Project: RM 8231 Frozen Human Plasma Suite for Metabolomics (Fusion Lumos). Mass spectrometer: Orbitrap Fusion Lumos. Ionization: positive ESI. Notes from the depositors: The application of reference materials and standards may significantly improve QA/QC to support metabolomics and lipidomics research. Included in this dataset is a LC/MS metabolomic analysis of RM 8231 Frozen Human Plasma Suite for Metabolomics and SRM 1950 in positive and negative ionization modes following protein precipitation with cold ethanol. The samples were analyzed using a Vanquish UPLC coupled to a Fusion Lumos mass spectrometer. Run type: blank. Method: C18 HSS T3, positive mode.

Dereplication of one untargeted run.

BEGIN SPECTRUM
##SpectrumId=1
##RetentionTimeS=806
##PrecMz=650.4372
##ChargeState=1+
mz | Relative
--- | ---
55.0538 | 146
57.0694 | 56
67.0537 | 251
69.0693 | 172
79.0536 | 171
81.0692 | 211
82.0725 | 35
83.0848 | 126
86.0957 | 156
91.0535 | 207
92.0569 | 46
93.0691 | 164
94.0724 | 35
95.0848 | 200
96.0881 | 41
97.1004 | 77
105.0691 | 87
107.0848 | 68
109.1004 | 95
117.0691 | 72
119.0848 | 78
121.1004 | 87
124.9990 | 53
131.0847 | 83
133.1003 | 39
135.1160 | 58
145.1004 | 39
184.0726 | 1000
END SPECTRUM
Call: Composition C33H65NO9P+; not identified further. Likely class: Glycerophospholipids. Estimated probability 0.92.
Peak formulas, by exact mass: 184.0726 C5H15NO4P+; 135.1160 C10H15+; 131.0847 C10H11+; 124.9990 C2H6O4P+; 121.1004 C9H13+; 119.0848 C9H11+; 117.0691 C9H9+; 109.1004 C8H13+; 107.0848 C8H11+; 105.0691 C8H9+; 97.1004 C7H13+; 95.0848 C7H11+; 93.0691 C7H9+; 91.0535 C7H7+; 86.0957 C5H12N+; 83.0848 C6H11+; 81.0692 C6H9+; 79.0536 C6H7+; 69.0693 C5H9+; 67.0537 C5H7+; 57.0694 C4H9+; 55.0538 C4H7+

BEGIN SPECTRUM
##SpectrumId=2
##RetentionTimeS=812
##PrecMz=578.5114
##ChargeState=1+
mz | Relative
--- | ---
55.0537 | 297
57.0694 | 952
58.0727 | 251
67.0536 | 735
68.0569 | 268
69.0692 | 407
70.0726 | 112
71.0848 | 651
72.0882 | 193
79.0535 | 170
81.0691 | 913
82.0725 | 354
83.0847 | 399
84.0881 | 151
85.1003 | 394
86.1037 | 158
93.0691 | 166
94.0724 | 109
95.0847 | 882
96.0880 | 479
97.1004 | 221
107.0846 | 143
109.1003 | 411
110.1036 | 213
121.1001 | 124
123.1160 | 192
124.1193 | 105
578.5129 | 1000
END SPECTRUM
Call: Formula only (level 4): ion C36H68NO4+; adduct uncertain.
Peak formulas, by exact mass: 578.5129 C36H68NO4+ precursor; 123.1160 C9H15+; 121.1001 C9H13+; 109.1003 C8H13+; 107.0846 C8H11+; 97.1004 C7H13+; 95.0847 C7H11+; 93.0691 C7H9+; 85.1003 C6H13+; 83.0847 C6H11+; 81.0691 C6H9+; 79.0535 C6H7+; 71.0848 C5H11+; 69.0692 C5H9+; 67.0536 C5H7+; 57.0694 C4H9+; 55.0537 C4H7+

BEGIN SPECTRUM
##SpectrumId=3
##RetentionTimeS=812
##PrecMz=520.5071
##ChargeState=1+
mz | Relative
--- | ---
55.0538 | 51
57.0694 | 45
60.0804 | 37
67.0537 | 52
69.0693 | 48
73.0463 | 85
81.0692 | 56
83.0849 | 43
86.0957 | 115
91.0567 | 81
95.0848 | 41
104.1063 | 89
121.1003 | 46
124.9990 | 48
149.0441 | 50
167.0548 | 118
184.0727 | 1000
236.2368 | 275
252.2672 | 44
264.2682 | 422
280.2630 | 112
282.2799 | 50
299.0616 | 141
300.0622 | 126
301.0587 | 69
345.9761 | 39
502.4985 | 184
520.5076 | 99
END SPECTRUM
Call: ceramide; Cer 34:1;O2; C34H67NO3; [M+H-H2O]+.
Peak formulas, by exact mass: 520.5076 C34H66NO2+ precursor; 252.2672 C17H34N+; 121.1003 C9H13+; 95.0848 C7H11+; 83.0849 C6H11+; 81.0692 C6H9+; 69.0693 C5H9+; 67.0537 C5H7+; 57.0694 C4H9+; 55.0538 C4H7+

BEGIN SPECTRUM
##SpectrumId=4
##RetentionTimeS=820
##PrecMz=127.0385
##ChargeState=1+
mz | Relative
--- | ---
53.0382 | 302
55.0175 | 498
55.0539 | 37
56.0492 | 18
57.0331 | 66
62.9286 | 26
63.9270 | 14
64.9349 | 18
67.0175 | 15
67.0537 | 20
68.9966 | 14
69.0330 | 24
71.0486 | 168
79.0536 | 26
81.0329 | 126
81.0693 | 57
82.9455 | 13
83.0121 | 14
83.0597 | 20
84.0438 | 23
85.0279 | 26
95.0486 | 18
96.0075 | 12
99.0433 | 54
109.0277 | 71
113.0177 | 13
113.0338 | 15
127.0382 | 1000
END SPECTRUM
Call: Level 3: related to the [M+H]+ ion of 4-Hydroxy-2,5-Dimethylfuran-3(2h)-One, CC1=C(O)C(=O)C(C)O1, with -H2 (-2.0157 Da). Formula C6H6O3, [M+H]+. The scaffold is a hypothesis.
Peak formulas, by exact mass: 127.0382 C6H7O3+ precursor; 109.0277 C6H5O2+; 99.0433 C5H7O2+; 85.0279 C4H5O2+; 81.0329 C5H5O+; 71.0486 C4H7O+; 69.0330 C4H5O+; 57.0331 C3H5O+; 55.0539 C4H7+; 55.0175 C3H3O+; 53.0382 C4H5+

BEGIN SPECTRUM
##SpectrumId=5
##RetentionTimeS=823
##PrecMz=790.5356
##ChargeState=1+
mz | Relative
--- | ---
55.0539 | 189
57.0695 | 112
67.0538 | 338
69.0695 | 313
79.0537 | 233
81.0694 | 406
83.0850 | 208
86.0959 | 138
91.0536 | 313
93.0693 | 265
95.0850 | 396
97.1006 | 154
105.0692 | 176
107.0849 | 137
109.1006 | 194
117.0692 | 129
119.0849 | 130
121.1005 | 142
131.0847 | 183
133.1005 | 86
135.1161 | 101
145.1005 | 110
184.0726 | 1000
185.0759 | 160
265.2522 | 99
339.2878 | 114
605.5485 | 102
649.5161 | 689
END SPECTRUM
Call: Composition C45H77NO8P+; not identified further. Likely class: Glycerophospholipids. Estimated probability 1.00.
Peak formulas, by exact mass: 649.5161 C43H69O4+; 605.5485 C42H71NO+•; 339.2878 C21H39O3+; 184.0726 C5H15NO4P+; 145.1005 C11H13+; 135.1161 C10H15+; 133.1005 C10H13+; 131.0847 C10H11+; 121.1005 C9H13+; 119.0849 C9H11+; 117.0692 C9H9+; 109.1006 C8H13+; 107.0849 C8H11+; 105.0692 C8H9+; 97.1006 C7H13+; 95.0850 C7H11+; 93.0693 C7H9+; 91.0536 C7H7+; 86.0959 C5H12N+; 83.0850 C6H11+; 81.0694 C6H9+; 79.0537 C6H7+; 69.0695 C5H9+; 67.0538 C5H7+; 57.0695 C4H9+; 55.0539 C4H7+

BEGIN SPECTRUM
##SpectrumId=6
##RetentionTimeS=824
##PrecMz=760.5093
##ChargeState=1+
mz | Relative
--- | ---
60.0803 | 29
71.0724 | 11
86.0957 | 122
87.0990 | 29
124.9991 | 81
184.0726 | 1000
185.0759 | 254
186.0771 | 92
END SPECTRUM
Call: [M+H]+ of PS 34:2, C40H74NO10P. Estimated probability 0.95.
Peak formulas, by exact mass: 184.0726 C5H15NO4P+; 124.9991 C2H6O4P+; 86.0957 C5H12N+

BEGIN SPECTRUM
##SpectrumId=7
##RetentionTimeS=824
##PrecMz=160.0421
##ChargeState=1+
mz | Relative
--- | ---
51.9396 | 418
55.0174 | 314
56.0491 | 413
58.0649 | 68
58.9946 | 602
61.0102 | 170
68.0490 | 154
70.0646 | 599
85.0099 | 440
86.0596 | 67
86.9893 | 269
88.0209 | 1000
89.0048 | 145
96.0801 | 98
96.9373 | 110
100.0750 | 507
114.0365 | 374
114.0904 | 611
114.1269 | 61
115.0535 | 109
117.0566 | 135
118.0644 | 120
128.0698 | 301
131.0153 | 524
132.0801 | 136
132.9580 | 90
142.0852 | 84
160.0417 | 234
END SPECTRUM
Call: Composition C6H10NO2S+; not identified further. Estimated probability 0.97.
Peak formulas, by exact mass: 160.0417 C6H10NO2S+ precursor; 131.0153 C5H7O2S+; 128.0698 C6H10NO2+; 114.0365 C5H8NS+; 100.0750 C5H10NO+; 96.0801 C6H10N+; 89.0048 C3H5OS+; 88.0209 C3H6NS+; 86.9893 C3H3OS+; 86.0596 C4H8NO+; 85.0099 C4H5S+; 70.0646 C4H8N+; 68.0490 C4H6N+; 61.0102 C2H5S+; 58.9946 C2H3S+; 58.0649 C3H8N+; 56.0491 C3H6N+; 55.0174 C3H3O+

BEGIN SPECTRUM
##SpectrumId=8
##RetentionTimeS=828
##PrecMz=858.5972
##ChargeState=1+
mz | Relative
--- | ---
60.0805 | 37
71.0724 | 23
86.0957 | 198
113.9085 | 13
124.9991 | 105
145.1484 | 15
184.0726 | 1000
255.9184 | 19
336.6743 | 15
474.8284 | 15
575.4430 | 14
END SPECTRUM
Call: [M+H]+ of PC 42:8, C50H84NO8P (rule-based lipid annotation). Only the total of carbons and double bonds is known.
Peak formulas, by exact mass: 184.0726 C5H15NO4P+; 124.9991 C2H6O4P+; 86.0957 C5H12N+

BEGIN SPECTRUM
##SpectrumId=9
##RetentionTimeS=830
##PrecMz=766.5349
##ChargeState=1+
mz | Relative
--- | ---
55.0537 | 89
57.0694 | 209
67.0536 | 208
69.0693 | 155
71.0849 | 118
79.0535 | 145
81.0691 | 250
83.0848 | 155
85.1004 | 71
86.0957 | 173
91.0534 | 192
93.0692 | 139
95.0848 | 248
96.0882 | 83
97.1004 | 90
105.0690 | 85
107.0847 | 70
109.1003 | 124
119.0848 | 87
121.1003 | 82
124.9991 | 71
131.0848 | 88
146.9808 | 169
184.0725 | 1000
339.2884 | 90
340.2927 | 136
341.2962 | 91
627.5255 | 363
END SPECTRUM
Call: C43H77NO8P+; most likely C43H76NO8P as [M+H]+. No structure assigned. Likely class: Glycerophospholipids. Estimated probability 0.90.
Peak formulas, by exact mass: 184.0725 C5H15NO4P+; 131.0848 C10H11+; 124.9991 C2H6O4P+; 121.1003 C9H13+; 119.0848 C9H11+; 109.1003 C8H13+; 107.0847 C8H11+; 105.0690 C8H9+; 97.1004 C7H13+; 95.0848 C7H11+; 93.0692 C7H9+; 91.0534 C7H7+; 86.0957 C5H12N+; 85.1004 C6H13+; 83.0848 C6H11+; 81.0691 C6H9+; 79.0535 C6H7+; 71.0849 C5H11+; 69.0693 C5H9+; 67.0536 C5H7+; 57.0694 C4H9+; 55.0537 C4H7+

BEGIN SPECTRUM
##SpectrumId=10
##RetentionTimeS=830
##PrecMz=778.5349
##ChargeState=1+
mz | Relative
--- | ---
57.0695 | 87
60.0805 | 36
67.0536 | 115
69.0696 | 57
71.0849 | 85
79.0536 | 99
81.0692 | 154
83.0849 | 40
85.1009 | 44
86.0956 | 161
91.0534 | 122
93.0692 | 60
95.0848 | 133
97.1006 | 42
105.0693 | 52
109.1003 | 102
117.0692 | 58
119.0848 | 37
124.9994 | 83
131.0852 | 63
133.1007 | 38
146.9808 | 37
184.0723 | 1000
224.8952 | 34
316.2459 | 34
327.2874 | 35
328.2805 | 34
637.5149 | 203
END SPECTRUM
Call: Composition C44H77NO8P+; not identified further. Likely class: Glycerophospholipids. Estimated probability 0.98.
Peak formulas, by exact mass: 637.5149 C42H69O4+; 184.0723 C5H15NO4P+; 131.0852 C10H11+; 124.9994 C2H6O4P+; 117.0692 C9H9+; 109.1003 C8H13+; 105.0693 C8H9+; 97.1006 C7H13+; 95.0848 C7H11+; 93.0692 C7H9+; 91.0534 C7H7+; 86.0956 C5H12N+; 85.1009 C6H13+; 83.0849 C6H11+; 81.0692 C6H9+; 79.0536 C6H7+; 71.0849 C5H11+; 69.0696 C5H9+; 67.0536 C5H7+; 57.0695 C4H9+

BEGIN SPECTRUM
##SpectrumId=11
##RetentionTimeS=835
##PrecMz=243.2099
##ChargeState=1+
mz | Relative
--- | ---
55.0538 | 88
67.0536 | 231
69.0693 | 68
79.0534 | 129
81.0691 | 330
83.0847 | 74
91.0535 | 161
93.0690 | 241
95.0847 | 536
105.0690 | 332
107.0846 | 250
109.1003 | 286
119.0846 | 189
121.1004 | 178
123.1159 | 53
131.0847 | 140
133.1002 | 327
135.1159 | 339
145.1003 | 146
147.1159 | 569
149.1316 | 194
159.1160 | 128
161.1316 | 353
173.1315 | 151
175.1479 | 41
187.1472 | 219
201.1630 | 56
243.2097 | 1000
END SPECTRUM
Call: Composition C18H27+; not identified further. Estimated probability 1.00.
Peak formulas, by exact mass: 243.2097 C18H27+ precursor; 201.1630 C15H21+; 187.1472 C14H19+; 175.1479 C13H19+; 173.1315 C13H17+; 161.1316 C12H17+; 159.1160 C12H15+; 149.1316 C11H17+; 147.1159 C11H15+; 145.1003 C11H13+; 135.1159 C10H15+; 133.1002 C10H13+; 131.0847 C10H11+; 123.1159 C9H15+; 121.1004 C9H13+; 119.0846 C9H11+; 109.1003 C8H13+; 107.0846 C8H11+; 105.0690 C8H9+; 95.0847 C7H11+; 93.0690 C7H9+; 91.0535 C7H7+; 83.0847 C6H11+; 81.0691 C6H9+; 79.0534 C6H7+; 69.0693 C5H9+; 67.0536 C5H7+; 55.0538 C4H7+

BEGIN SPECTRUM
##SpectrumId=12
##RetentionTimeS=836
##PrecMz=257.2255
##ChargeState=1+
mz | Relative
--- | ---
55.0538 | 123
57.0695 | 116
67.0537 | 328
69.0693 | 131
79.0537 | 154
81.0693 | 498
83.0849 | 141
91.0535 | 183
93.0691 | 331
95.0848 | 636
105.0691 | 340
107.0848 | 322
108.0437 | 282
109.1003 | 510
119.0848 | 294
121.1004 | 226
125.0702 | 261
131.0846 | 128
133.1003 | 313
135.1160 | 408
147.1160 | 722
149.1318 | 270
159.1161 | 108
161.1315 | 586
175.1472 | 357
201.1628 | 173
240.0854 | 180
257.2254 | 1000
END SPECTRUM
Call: Composition C19H29+; not identified further. Likely class: Steroids and steroid derivatives. Estimated probability 1.00.
Structure candidates, most likely first: Androstane-3,17-diol, CC12CCC3C(CCC4CC(O)CCC43C)C1CCC2O as [M+H-2H2O]+ 0.11; CC12CCCC1C1CC=C3CC(O)CCC3(C)C1CC2 as [M+H-H2O]+ 0.09; CC12CCCC=C1CCC1C2CCC2(C)C(O)CCC12 as [M+H-H2O]+ 0.09; other 0.71
Peak formulas, by exact mass: 257.2254 C19H29+ precursor; 201.1628 C15H21+; 175.1472 C13H19+; 161.1315 C12H17+; 159.1161 C12H15+; 149.1318 C11H17+; 147.1160 C11H15+; 135.1160 C10H15+; 133.1003 C10H13+; 131.0846 C10H11+; 121.1004 C9H13+; 119.0848 C9H11+; 109.1003 C8H13+; 107.0848 C8H11+; 105.0691 C8H9+; 95.0848 C7H11+; 93.0691 C7H9+; 91.0535 C7H7+; 83.0849 C6H11+; 81.0693 C6H9+; 79.0537 C6H7+; 69.0693 C5H9+; 67.0537 C5H7+; 57.0695 C4H9+; 55.0538 C4H7+
